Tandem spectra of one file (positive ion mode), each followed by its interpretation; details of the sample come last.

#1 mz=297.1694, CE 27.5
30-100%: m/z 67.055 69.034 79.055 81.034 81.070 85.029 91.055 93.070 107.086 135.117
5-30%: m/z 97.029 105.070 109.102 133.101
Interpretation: The ion is C16H25O5+.
Peaks:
m/z 135.117 C10H15+
m/z 133.101 C10H13+
m/z 109.102 C8H13+
m/z 107.086 C8H11+
m/z 105.070 C8H9+
m/z 97.029 C5H5O2+
m/z 93.070 C7H9+
m/z 91.055 C7H7+
m/z 85.029 C4H5O2+
m/z 81.070 C6H9+
m/z 81.034 C5H5O+
m/z 79.055 C6H7+
m/z 69.034 C4H5O+
m/z 67.055 C5H7+

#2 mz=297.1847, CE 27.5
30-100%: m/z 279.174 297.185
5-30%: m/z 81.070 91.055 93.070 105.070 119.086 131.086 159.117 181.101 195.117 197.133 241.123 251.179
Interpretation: The ion is C20H25O2+.
Peaks:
m/z 297.185 C20H25O2+ (precursor)
m/z 279.174 C20H23O+ (H2O lost)
m/z 241.123 C16H17O2+ (C4H8 lost)
m/z 197.133 C15H17+
m/z 195.117 C15H15+
m/z 181.101 C14H13+
m/z 159.117 C12H15+
m/z 131.086 C10H11+
m/z 119.086 C9H11+
m/z 105.070 C8H9+
m/z 93.070 C7H9+
m/z 91.055 C7H7+
m/z 81.070 C6H9+

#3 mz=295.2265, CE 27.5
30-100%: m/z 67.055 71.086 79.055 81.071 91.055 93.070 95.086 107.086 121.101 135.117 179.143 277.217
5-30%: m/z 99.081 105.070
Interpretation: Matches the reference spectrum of FA 18:3;O: C18H30O3, ion [M+H]+.
Peaks:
m/z 277.217 C18H29O2+ (H2O lost)
m/z 179.143 C12H19O+
m/z 135.117 C10H15+
m/z 121.101 C9H13+
m/z 107.086 C8H11+
m/z 105.070 C8H9+
m/z 99.081 C6H11O+
m/z 95.086 C7H11+
m/z 93.070 C7H9+
m/z 91.055 C7H7+
m/z 81.071 C6H9+
m/z 79.055 C6H7+
m/z 71.086 C5H11+
m/z 67.055 C5H7+

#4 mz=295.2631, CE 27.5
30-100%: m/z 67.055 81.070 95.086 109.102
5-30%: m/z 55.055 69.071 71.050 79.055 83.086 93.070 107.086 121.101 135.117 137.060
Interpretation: The ion is C19H35O2+.
Peaks:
m/z 135.117 C10H15+
m/z 121.101 C9H13+
m/z 109.102 C8H13+
m/z 107.086 C8H11+
m/z 95.086 C7H11+
m/z 93.070 C7H9+
m/z 83.086 C6H11+
m/z 81.070 C6H9+
m/z 79.055 C6H7+
m/z 71.050 C4H7O+
m/z 69.071 C5H9+
m/z 67.055 C5H7+
m/z 55.055 C4H7+

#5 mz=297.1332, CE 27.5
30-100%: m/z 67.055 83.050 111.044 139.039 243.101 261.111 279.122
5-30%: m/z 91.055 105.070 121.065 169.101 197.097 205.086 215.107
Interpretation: C15H21O6+; most likely C15H20O6 as [M+H]+. No structure assigned.
Peaks:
m/z 279.122 C15H19O5+ (H2O lost)
m/z 243.101 C15H15O3+ (3 H2O lost)
m/z 215.107 C14H15O2+ (CH6O4 lost)
m/z 205.086 C12H13O3+ (C3H8O3 lost)
m/z 197.097 C14H13O+
m/z 169.101 C13H13+
m/z 139.039 C7H7O3+
m/z 121.065 C8H9O+
m/z 111.044 C6H7O2+
m/z 105.070 C8H9+
m/z 91.055 C7H7+
m/z 83.050 C5H7O+
m/z 67.055 C5H7+

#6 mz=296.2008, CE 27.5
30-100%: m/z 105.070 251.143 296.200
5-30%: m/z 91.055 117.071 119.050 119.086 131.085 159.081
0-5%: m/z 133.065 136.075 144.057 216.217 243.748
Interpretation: The ion is C20H26NO+. Likely class: Benzene and substituted derivatives.
Peaks:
m/z 296.200 C20H26NO+ (precursor)
m/z 251.143 C18H19O+ (C2H7N lost)
m/z 159.081 C11H11O+
m/z 131.085 C10H11+
m/z 119.086 C9H11+
m/z 119.050 C8H7O+
m/z 117.071 C9H9+
m/z 105.070 C8H9+
m/z 91.055 C7H7+

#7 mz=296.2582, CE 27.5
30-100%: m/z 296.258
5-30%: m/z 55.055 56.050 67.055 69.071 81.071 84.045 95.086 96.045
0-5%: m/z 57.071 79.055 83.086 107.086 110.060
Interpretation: The ion is C18H34NO2+.
Peaks:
m/z 296.258 C18H34NO2+ (precursor)
m/z 110.060 C6H8NO+
m/z 107.086 C8H11+
m/z 96.045 C5H6NO+
m/z 95.086 C7H11+
m/z 84.045 C4H6NO+
m/z 83.086 C6H11+
m/z 81.071 C6H9+
m/z 79.055 C6H7+
m/z 69.071 C5H9+
m/z 67.055 C5H7+
m/z 57.071 C4H9+
m/z 56.050 C3H6N+
m/z 55.055 C4H7+
Ranked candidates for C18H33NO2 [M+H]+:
CCCCCCCCCCCCCC=CC=CC(=O)NO (in silico) 0.12
none of these 0.88

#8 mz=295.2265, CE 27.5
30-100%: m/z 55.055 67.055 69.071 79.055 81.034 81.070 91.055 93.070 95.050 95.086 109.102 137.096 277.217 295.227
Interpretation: The ion is C18H31O3+.
Peaks:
m/z 295.227 C18H31O3+ (precursor)
m/z 277.217 C18H29O2+ (H2O lost)
m/z 137.096 C9H13O+
m/z 109.102 C8H13+
m/z 95.086 C7H11+
m/z 95.050 C6H7O+
m/z 93.070 C7H9+
m/z 91.055 C7H7+
m/z 81.070 C6H9+
m/z 81.034 C5H5O+
m/z 79.055 C6H7+
m/z 69.071 C5H9+
m/z 67.055 C5H7+
m/z 55.055 C4H7+

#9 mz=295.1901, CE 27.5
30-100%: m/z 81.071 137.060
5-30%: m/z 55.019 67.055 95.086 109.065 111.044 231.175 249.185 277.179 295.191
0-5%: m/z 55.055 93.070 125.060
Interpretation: C17H27O4+; most likely C17H26O4 as [M+H]+. No structure assigned.
Peaks:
m/z 295.191 C17H27O4+ (precursor)
m/z 277.179 C17H25O3+ (H2O lost)
m/z 249.185 C16H25O2+ (CH2O2 lost)
m/z 231.175 C16H23O+ (CH2O2 + H2O lost)
m/z 137.060 C8H9O2+
m/z 125.060 C7H9O2+
m/z 111.044 C6H7O2+
m/z 109.065 C7H9O+
m/z 95.086 C7H11+
m/z 93.070 C7H9+
m/z 81.071 C6H9+
m/z 67.055 C5H7+
m/z 55.055 C4H7+
m/z 55.019 C3H3O+

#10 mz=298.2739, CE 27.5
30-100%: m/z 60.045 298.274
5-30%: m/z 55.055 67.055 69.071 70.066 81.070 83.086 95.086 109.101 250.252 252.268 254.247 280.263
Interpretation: The ion is C18H36NO2+.
Peaks:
m/z 298.274 C18H36NO2+ (precursor)
m/z 252.268 C17H34N+ (CH2O2 lost)
m/z 109.101 C8H13+
m/z 95.086 C7H11+
m/z 83.086 C6H11+
m/z 81.070 C6H9+
m/z 70.066 C4H8N+
m/z 69.071 C5H9+
m/z 67.055 C5H7+
m/z 60.045 C2H6NO+
m/z 55.055 C4H7+

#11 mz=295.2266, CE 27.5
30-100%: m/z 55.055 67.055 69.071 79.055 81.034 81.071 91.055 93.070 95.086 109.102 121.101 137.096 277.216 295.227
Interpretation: The ion is C18H31O3+.
Peaks:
m/z 295.227 C18H31O3+ (precursor)
m/z 277.216 C18H29O2+ (H2O lost)
m/z 137.096 C9H13O+
m/z 121.101 C9H13+
m/z 109.102 C8H13+
m/z 95.086 C7H11+
m/z 93.070 C7H9+
m/z 91.055 C7H7+
m/z 81.071 C6H9+
m/z 81.034 C5H5O+
m/z 79.055 C6H7+
m/z 69.071 C5H9+
m/z 67.055 C5H7+
m/z 55.055 C4H7+

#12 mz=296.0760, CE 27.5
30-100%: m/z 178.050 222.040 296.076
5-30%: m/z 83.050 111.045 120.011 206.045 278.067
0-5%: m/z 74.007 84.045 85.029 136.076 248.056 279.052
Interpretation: C13H14NO7+; most likely C13H13NO7 as [M+H]+. No structure assigned.
Peaks:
m/z 296.076 C13H14NO7+ (precursor)
m/z 278.067 C13H12NO6+ (H2O lost)
m/z 222.040 C10H8NO5+ (C3H6O2 lost)
m/z 206.045 C10H8NO4+ (C3H6O3 lost)
m/z 178.050 C9H8NO3+
m/z 136.076 C8H10NO+
m/z 111.045 C6H7O2+
m/z 85.029 C4H5O2+
m/z 83.050 C5H7O+
Ranked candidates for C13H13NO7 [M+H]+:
CCOC(=O)C(=O)CC(=O)c1cc(C)cc([N+](=O)[O-])c1O 0.21
none of these 0.79

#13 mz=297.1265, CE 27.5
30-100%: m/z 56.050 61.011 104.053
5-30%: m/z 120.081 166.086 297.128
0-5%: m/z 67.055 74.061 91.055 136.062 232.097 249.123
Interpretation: Putatively H-Met-Phe-OH (C14H20N2O3S, [M+H]+): CSCCC(N)C(=O)NC(Cc1ccccc1)C(=O)O.
Peaks:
m/z 297.128 C14H21N2O3S+ (precursor)
m/z 249.123 C13H17N2O3+ (CH4S lost)
m/z 232.097 C13H14NO3+ (CH7NS lost)
m/z 166.086 C9H12NO2+
m/z 120.081 C8H10N+ phenylalanine immonium
m/z 104.053 C4H10NS+
m/z 91.055 C7H7+ benzyl/tropylium
m/z 74.061 C3H8NO+
m/z 61.011 C2H5S+
m/z 56.050 C3H6N+

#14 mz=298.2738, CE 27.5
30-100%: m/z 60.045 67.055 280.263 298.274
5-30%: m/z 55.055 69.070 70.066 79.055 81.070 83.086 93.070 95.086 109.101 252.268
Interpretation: The ion is C18H36NO2+.
Peaks:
m/z 298.274 C18H36NO2+ (precursor)
m/z 280.263 C18H34NO+ (H2O lost)
m/z 109.101 C8H13+
m/z 95.086 C7H11+
m/z 93.070 C7H9+
m/z 83.086 C6H11+
m/z 81.070 C6H9+
m/z 79.055 C6H7+
m/z 70.066 C4H8N+
m/z 69.070 C5H9+
m/z 67.055 C5H7+
m/z 60.045 C2H6NO+
m/z 55.055 C4H7+

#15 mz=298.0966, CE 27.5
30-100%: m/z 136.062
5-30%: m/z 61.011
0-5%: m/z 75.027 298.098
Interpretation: 5'-methylthioadenosine, C11H15N5O3S, [M+H]+, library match (level 2). SMILES CSCC1OC(n2cnc3c(N)ncnc32)C(O)C1O.
Peaks:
m/z 298.098 C11H16N5O3S+ (precursor)
m/z 136.062 C5H6N5+ protonated adenine
m/z 75.027 C3H7S+
m/z 61.011 C2H5S+

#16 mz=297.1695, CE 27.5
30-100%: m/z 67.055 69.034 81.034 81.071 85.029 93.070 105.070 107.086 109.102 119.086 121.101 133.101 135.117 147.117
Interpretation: The ion is C16H25O5+.
Peaks:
m/z 147.117 C11H15+
m/z 135.117 C10H15+
m/z 133.101 C10H13+
m/z 121.101 C9H13+
m/z 119.086 C9H11+
m/z 109.102 C8H13+
m/z 107.086 C8H11+
m/z 105.070 C8H9+
m/z 93.070 C7H9+
m/z 85.029 C4H5O2+
m/z 81.071 C6H9+
m/z 81.034 C5H5O+
m/z 69.034 C4H5O+
m/z 67.055 C5H7+

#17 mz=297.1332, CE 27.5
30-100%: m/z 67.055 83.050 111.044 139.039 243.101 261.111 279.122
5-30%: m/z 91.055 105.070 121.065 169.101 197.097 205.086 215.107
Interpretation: C15H21O6+; most likely C15H20O6 as [M+H]+. No structure assigned.
Peaks:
m/z 279.122 C15H19O5+ (H2O lost)
m/z 243.101 C15H15O3+ (3 H2O lost)
m/z 215.107 C14H15O2+ (CH6O4 lost)
m/z 205.086 C12H13O3+ (C3H8O3 lost)
m/z 197.097 C14H13O+
m/z 169.101 C13H13+
m/z 139.039 C7H7O3+
m/z 121.065 C8H9O+
m/z 111.044 C6H7O2+
m/z 105.070 C8H9+
m/z 91.055 C7H7+
m/z 83.050 C5H7O+
m/z 67.055 C5H7+

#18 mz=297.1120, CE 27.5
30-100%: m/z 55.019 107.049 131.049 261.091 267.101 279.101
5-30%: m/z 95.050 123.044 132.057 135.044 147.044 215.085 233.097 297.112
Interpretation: The ion is C18H17O4+.
Peaks:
m/z 297.112 C18H17O4+ (precursor)
m/z 279.101 C18H15O3+ (H2O lost)
m/z 267.101 C17H15O3+ (CH2O lost)
m/z 261.091 C18H13O2+ (2 H2O lost)
m/z 233.097 C17H13O+ (CH2O2 + H2O lost)
m/z 215.085 C17H11+ (CH6O4 lost)
m/z 147.044 C9H7O2+
m/z 135.044 C8H7O2+
m/z 132.057 C9H8O+•
m/z 131.049 C9H7O+
m/z 123.044 C7H7O2+
m/z 107.049 C7H7O+
m/z 95.050 C6H7O+
m/z 55.019 C3H3O+

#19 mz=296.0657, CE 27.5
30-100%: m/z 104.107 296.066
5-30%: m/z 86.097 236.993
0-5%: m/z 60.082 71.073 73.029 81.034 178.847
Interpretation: C8H20NO6P, seen as [M+K]+; assigned to Glycero-3-phosphocholine, C[N+](C)(C)CCOP(=O)([O-])OCC(O)CO.
Peaks:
m/z 296.066 C8H20KNO6P+ (precursor)
m/z 236.993 C5H11KO6P+ (C3H9N lost)
m/z 104.107 C5H14NO+ choline
m/z 86.097 C5H12N+
m/z 73.029 C3H5O2+
Ranked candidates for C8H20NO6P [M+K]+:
Glycero-3-phosphocholine, C[N+](C)(C)CCOP(=O)([O-])OCC(O)CO 0.95
none of these 0.05

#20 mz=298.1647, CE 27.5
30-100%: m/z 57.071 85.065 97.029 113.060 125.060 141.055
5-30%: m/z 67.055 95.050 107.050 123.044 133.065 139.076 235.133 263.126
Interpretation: The ion is C15H24NO5+.
Peaks:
m/z 235.133 C14H19O3+ (CH5NO2 lost)
m/z 141.055 C7H9O3+
m/z 139.076 C8H11O2+
m/z 133.065 C9H9O+
m/z 125.060 C7H9O2+
m/z 123.044 C7H7O2+
m/z 113.060 C6H9O2+
m/z 107.050 C7H7O+
m/z 97.029 C5H5O2+
m/z 95.050 C6H7O+
m/z 85.065 C5H9O+
m/z 67.055 C5H7+
m/z 57.071 C4H9+

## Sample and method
Study organism: Ginkgo biloba
MS platform: Q Exactive
Study: Reference metabolome of Ginkgo biloba, several tissues, redundant spectra removed
